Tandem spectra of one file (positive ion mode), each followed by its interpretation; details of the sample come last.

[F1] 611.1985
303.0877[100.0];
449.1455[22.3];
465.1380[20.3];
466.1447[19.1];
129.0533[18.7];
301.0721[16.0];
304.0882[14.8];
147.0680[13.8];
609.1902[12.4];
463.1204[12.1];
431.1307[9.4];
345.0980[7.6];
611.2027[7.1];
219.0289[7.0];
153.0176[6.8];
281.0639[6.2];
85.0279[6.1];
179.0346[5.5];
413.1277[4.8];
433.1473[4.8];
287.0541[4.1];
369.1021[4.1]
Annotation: [M+H]+ of C28H34O15. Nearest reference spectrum Hesperidin, COc1ccc(C2CC(=O)c3c(O)cc(OC4OC(COC5OC(C)C(O)C(O)C5O)C(O)C(O)C4O)cc3O2)cc1O; the fit is partial, so an isomer is as likely. Alternative with the same formula: Neohesperidin (COc1ccc(C2CC(=O)c3c(O)cc(OC4OC(CO)C(O)C(O)C4OC4OC(C)C(O)C(O)C4O)cc3O2)cc1O). (Phenylpropanoids and polyketides > Flavonoids). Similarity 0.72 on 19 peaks. RT 2.8 min.
Peak assignments: 465.1380 C22H25O11+ | 449.1455 C22H25O10+ | 431.1307 C22H23O9+ | 413.1277 C15H25O13+ | 369.1021 C13H21O12+ | 345.0980 C18H17O7+ | 303.0877 C16H15O6+ | 219.0289 C11H7O5+ | 179.0346 C9H7O4+ | 153.0176 C7H5O4+ | 129.0533 C6H9O3+ | 85.0279 C4H5O2+

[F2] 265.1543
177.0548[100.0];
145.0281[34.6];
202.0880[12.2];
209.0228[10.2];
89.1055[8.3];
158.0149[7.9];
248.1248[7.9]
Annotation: C14H20N2O3, seen as [M+H]+; assigned to Feruloylputrescine, COc1cc(C=CC(=O)NCCCCN)ccc1O. Likely class: Cinnamic acids and derivatives. RT 1.5 min.
Ranked candidates for C14H20N2O3 [M+H]+: Feruloylputrescine, COc1cc(C=CC(=O)NCCCCN)ccc1O: 97% | not listed: 3%
Peak assignments: 177.0548 C10H9O3+ feruloyl acylium | 145.0281 C9H5O2+

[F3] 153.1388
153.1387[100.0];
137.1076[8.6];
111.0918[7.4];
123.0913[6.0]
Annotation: Ion formula C9H17N2+; adduct and structure open. RT 14.6 min.
Peak assignments: 153.1387 precursor | 137.1076 C8H13N2+ loss of CH4 | 123.0913 C7H11N2+ loss of C2H6 | 111.0918 C6H11N2+ loss of C3H6

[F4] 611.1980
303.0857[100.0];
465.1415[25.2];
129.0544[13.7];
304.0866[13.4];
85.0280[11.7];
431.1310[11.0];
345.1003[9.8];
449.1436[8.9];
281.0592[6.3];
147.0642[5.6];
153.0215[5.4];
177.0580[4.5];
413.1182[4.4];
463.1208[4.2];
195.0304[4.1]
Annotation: Formula C28H34O15, ion [M+H]+. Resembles Hesperidin (COc1ccc(C2CC(=O)c3c(O)cc(OC4OC(COC5OC(C)C(O)C(O)C5O)C(O)C(O)C4O)cc3O2)cc1O) but not peak for peak; possibly an isomer. Alternative with the same formula: Neohesperidin (COc1ccc(C2CC(=O)c3c(O)cc(OC4OC(CO)C(O)C(O)C4OC4OC(C)C(O)C(O)C4O)cc3O2)cc1O). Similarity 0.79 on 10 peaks. RT 2.8 min.
Peak assignments: 465.1415 C22H25O11+ | 449.1436 C22H25O10+ | 431.1310 C22H23O9+ | 345.1003 C11H21O12+ | 303.0857 C16H15O6+ | 147.0642 C6H11O4+ | 129.0544 C6H9O3+ | 85.0280 C4H5O2+

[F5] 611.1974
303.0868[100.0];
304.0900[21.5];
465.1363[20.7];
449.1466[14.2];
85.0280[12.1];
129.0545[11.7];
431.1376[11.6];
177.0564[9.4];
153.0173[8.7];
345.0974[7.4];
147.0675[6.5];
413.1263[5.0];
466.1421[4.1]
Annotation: C28H34O15, [M+H]+: Hesperidin or an isomer (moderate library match). O(C)c1ccc(C2CC(=O)c3c(O)cc(OC4OC(COC5OC(C)C(O)C(O)C5O)C(O)C(O)C4O)cc3O2)cc1O The spectrum does not separate it from Neohesperidin (COc1ccc(C2CC(=O)c3c(O)cc(OC4OC(CO)C(O)C(O)C4OC4OC(C)C(O)C(O)C4O)cc3O2)cc1O). Class: Phenylpropanoids and polyketides > Flavonoids. RT 2.8 min.
Peak assignments: 465.1363 C22H25O11+ | 431.1376 C15H27O14+ | 413.1263 C15H25O13+ | 345.0974 C18H17O7+ | 303.0868 C16H15O6+ | 153.0173 C7H5O4+ | 129.0545 C6H9O3+ | 85.0280 C4H5O2+

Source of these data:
Organism or sample type: Citrus sinensis
Instrument: maXis 4G
Sample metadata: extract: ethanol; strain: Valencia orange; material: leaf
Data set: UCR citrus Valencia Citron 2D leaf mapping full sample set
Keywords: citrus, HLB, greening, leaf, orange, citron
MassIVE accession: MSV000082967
